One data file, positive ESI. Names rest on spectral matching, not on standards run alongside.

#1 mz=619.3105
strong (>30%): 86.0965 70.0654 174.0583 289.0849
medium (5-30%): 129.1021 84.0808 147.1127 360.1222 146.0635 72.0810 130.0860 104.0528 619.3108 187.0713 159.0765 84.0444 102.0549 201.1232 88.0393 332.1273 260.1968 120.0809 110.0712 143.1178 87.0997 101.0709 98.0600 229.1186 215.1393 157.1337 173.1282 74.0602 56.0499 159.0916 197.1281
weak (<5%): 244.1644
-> Main product ions: 174.0583 C7H12NO2S+, 86.0965 C5H12N+, 84.0808 C5H10N+, 70.0654 C4H8N+. C26H47N6O9S+; most likely C26H46N6O9S as [M+H]+. No structure assigned. Likely class: Polypeptides. Retention 2.6 min.
Structure candidates for C26H46N6O9S [M+H]+, most likely first: CCC(C)C(NC(=O)C(C)NC(=O)C(CC(=O)O)NC(=O)C(CCSC)NC(C)=O)C(=O)NC(CCCCN)C(=O)O (in silico) (15%); not listed (85%)

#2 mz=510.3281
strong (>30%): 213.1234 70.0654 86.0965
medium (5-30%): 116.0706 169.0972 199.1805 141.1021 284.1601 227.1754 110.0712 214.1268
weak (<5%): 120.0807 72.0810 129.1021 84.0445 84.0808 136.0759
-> Assigned ions: 213.1234 C10H17N2O3+, 199.1805 C11H23N2O+, 169.0972 C8H13N2O2+, 116.0706 C5H10NO2+, 86.0965 C5H12N+, 70.0654 C4H8N+. C25H44N5O6+; most likely C25H43N5O6 as [M+H]+. No structure assigned. Retention 2.6 min.
Structure candidates for C25H43N5O6 [M+H]+, most likely first: CC(C)CC(N)C(=O)NC(CC(C)C)C(=O)NC(C)C(=O)N1CCCC1C(=O)N1CCCC1C(=O)O (in silico) (6%); CCC(C)C(N)C(=O)NC(C(=O)NC(C)C(=O)N1CCCC1C(=O)N1CCCC1C(=O)O)C(C)CC (in silico) (3%); CCC(C)C(NC(=O)C(N)CC(C)C)C(=O)NC(C)C(=O)N1CCCC1C(=O)N1CCCC1C(=O)O (in silico) (3%); not listed (88%)

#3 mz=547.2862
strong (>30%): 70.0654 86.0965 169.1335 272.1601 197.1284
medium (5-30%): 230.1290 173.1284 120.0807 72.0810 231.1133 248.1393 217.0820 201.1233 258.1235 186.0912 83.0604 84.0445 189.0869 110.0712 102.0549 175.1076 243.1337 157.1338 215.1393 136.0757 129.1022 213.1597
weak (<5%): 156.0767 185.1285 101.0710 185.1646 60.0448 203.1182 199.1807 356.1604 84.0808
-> Assigned ions: 272.1601 C12H22N3O4+, 169.1335 C9H17N2O+, 86.0965 C5H12N+, 70.0654 C4H8N+. C26H39N6O7+; most likely C26H38N6O7 as [M+H]+. No structure assigned. Retention 2.6 min.
Structure candidates for C26H38N6O7 [M+H]+, most likely first: CC(C)C(NC(=O)C1CCCN1C(=O)C(Cc1ccccc1)NC(=O)C(N)CCC(N)=O)C(=O)NCC(=O)O (in silico) (22%); not listed (78%)

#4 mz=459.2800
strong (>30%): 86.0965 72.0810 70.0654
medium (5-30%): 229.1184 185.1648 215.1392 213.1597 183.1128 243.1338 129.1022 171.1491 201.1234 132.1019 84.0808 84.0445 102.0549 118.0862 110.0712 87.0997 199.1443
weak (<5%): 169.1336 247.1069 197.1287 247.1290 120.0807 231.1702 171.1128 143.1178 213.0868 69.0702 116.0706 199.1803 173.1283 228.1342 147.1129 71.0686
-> Assigned ions: 229.1184 C10H17N2O4+, 215.1392 C10H19N2O3+, 185.1648 C10H21N2O+, 86.0965 C5H12N+, 72.0810 C4H10N+, 70.0654 C4H8N+. The ion is C21H39N4O7+. Retention 2.6 min.

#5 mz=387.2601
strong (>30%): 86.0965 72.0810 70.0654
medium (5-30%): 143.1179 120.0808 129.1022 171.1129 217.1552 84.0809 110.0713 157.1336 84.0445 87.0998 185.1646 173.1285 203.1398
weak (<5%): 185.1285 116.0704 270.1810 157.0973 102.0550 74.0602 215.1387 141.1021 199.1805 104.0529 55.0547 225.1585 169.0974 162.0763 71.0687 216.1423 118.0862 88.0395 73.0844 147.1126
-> Fragments: 86.0965 C5H12N+, 72.0810 C4H10N+. C18H35N4O5+; most likely C18H34N4O5 as [M+H]+. No structure assigned. Retention 2.6 min.

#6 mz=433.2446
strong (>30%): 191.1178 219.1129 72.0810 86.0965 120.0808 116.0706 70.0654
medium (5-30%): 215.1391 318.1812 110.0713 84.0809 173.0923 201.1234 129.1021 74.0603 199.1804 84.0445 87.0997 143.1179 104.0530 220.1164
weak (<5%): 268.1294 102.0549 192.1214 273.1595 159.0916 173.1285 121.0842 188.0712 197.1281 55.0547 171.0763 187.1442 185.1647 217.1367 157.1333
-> Main product ions: 219.1129 C12H15N2O2+, 191.1178 C11H15N2O+, 120.0808 C8H10N+, 116.0706 C5H10NO2+, 86.0965 C5H12N+, 72.0810 C4H10N+. C22H33N4O5+; most likely C22H32N4O5 as [M+H]+. No structure assigned. Retention 2.7 min.

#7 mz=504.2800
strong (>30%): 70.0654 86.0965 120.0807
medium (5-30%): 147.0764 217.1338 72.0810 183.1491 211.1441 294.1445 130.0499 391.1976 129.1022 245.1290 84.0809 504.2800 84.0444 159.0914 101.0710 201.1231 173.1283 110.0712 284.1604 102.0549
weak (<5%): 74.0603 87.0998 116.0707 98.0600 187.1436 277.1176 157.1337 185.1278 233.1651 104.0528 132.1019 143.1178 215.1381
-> Main product ions: 147.0764 C5H11N2O3+, 120.0807 C8H10N+, 86.0965 C5H12N+, 70.0654 C4H8N+. C25H38N5O6+; most likely C25H37N5O6 as [M+H]+. No structure assigned. Retention 2.8 min.
Structure candidates for C25H37N5O6 [M+H]+, most likely first: CC(C)CC(N)C(=O)N1CCCC1C(=O)NC(Cc1ccccc1)C(=O)NC(CCC(N)=O)C(=O)O (in silico) (17%); CCC(C)C(N)C(=O)N1CCCC1C(=O)NC(Cc1ccccc1)C(=O)NC(CCC(N)=O)C(=O)O (in silico) (4%); not listed (79%)

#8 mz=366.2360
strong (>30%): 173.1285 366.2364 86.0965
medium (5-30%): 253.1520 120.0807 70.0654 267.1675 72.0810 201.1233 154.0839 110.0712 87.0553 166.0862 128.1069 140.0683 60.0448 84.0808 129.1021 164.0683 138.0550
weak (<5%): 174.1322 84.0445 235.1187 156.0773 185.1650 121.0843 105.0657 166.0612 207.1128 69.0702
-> Fragment formulas: 253.1520 C11H22N2NaO3+, 173.1285 C8H17N2O2+, 120.0807 C8H10N+, 86.0965 C5H12N+. C17H33N3NaO4+; most likely C17H33N3O4 as [M+Na]+. No structure assigned. Retention 2.8 min.

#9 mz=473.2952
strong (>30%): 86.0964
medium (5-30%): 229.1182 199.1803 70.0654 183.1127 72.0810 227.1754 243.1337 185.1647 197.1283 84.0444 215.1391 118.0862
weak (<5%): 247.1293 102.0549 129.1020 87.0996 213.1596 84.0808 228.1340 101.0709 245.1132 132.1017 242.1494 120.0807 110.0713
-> Assigned ions: 229.1182 C10H17N2O4+, 199.1803 C11H23N2O+, 86.0964 C5H12N+. The ion is C22H41N4O7+. Retention 2.8 min.

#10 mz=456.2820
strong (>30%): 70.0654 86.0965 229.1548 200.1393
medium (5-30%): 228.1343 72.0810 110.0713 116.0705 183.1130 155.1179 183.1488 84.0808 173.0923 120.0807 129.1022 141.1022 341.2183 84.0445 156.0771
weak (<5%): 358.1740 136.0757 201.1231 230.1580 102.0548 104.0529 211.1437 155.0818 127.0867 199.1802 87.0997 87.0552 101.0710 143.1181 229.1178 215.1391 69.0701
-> Fragment formulas: 229.1548 C11H21N2O3+, 86.0965 C5H12N+, 70.0654 C4H8N+. C21H38N5O6+; most likely C21H37N5O6 as [M+H]+. No structure assigned. Retention 2.8 min.

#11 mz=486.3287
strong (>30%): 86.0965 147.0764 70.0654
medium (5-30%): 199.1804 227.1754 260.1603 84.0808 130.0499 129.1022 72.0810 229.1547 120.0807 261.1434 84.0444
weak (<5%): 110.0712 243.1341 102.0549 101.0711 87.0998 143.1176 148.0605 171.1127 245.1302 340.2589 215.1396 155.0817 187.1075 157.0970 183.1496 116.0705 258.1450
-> Main product ions: 260.1603 C11H22N3O4+, 227.1754 C12H23N2O2+, 199.1804 C11H23N2O+, 147.0764 C5H11N2O3+, 86.0965 C5H12N+, 70.0654 C4H8N+. The ion is C23H44N5O6+. Retention 2.8 min.

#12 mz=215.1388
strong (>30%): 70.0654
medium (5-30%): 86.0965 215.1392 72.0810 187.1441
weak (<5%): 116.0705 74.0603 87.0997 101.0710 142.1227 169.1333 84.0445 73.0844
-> Fragment formulas: 187.1441 C9H19N2O2+, 116.0705 C5H10NO2+, 86.0965 C5H12N+, 74.0603 C3H8NO+, 72.0810 C4H10N+, 70.0654 C4H8N+. Formula C10H18N2O3, ion [M+H]+. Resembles H-Pro-Val-OH (CC(C)C(NC(=O)C1CCCN1)C(=O)O) but not peak for peak; possibly an isomer. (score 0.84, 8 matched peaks). Retention 2.8 min.

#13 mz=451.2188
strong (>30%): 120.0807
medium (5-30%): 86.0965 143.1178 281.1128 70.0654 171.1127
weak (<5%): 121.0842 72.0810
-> Fragments: 281.1128 C13H17N2O5+, 171.1127 C8H15N2O2+, 143.1178 C7H15N2O+, 120.0807 C8H10N+, 86.0965 C5H12N+, 70.0654 C4H8N+. C21H31N4O7+; most likely C21H30N4O7 as [M+H]+. No structure assigned. Retention 2.8 min.

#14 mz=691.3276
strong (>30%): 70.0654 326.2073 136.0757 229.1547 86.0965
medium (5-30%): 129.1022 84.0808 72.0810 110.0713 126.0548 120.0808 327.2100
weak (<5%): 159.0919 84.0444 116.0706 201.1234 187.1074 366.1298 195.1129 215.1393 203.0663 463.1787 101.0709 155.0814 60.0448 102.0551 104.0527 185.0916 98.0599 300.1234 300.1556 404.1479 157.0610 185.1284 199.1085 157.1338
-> Peaks explained: 326.2073 C16H28N3O4+, 136.0757 C8H10NO+, 70.0654 C4H8N+. C32H47N6O11+; most likely C32H46N6O11 as [M+H]+. No structure assigned. Likely class: Polypeptides. Retention 2.8 min.

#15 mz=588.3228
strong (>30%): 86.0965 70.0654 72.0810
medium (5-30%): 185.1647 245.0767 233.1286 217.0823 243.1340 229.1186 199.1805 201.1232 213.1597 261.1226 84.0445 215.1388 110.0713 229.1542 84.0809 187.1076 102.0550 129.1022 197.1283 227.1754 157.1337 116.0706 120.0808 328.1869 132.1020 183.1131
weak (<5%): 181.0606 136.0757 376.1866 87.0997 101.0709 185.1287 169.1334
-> Fragments: 185.1647 C10H21N2O+, 86.0965 C5H12N+, 72.0810 C4H10N+, 70.0654 C4H8N+. C26H46N5O10+; most likely C26H45N5O10 as [M+H]+. No structure assigned. Retention 2.9 min.

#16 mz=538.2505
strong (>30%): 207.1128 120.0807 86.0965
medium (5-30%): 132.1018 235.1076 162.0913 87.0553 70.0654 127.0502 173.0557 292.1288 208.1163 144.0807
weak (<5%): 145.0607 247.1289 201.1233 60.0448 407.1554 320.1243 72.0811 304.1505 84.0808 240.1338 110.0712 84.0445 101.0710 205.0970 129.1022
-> C24H36N5O9+; most likely C24H35N5O9 as [M+H]+. No structure assigned. Likely class: Polypeptides. Retention 2.9 min.
Structure candidates for C24H35N5O9 [M+H]+, most likely first: CC(C)CC(NC(=O)C(CC(=O)O)NC(=O)CNC(=O)C(Cc1ccccc1)NC(=O)C(N)CO)C(=O)O (in silico) (10%); CCC(C)C(NC(=O)C(CC(=O)O)NC(=O)CNC(=O)C(Cc1ccccc1)NC(=O)C(N)CO)C(=O)O (in silico) (3%); not listed (87%)

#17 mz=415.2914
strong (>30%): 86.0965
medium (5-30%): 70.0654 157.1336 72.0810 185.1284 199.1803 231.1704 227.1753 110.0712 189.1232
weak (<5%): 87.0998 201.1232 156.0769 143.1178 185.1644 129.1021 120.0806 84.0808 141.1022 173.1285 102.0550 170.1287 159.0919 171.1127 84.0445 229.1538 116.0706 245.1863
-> Main product ions: 157.1336 C8H17N2O+, 86.0965 C5H12N+, 72.0810 C4H10N+, 70.0654 C4H8N+. C20H39N4O5+; most likely C20H38N4O5 as [M+H]+. No structure assigned. Likely class: Polypeptides. Retention 2.9 min.

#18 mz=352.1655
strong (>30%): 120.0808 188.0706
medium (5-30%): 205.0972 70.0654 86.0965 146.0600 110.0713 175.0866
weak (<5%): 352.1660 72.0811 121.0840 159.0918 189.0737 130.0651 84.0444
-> Diagnostic: 120.0808 phenylalanine immonium. Neutral formula C20H21N3O3 ([M+H]+); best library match H-phe-trp-oh, SMILES OC(=O)C(Cc1c[nH]c2ccccc12)NC(=O)C(N)Cc1ccccc1. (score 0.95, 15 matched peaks). Retention 2.9 min.

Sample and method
Source: Mus musculus
Instrument: Q Exactive
Material: duodenum
Method: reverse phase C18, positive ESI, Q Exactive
Extract: methanol-water (1:1)
Study: ABX 3D Mouse Plates 1-16
MassIVE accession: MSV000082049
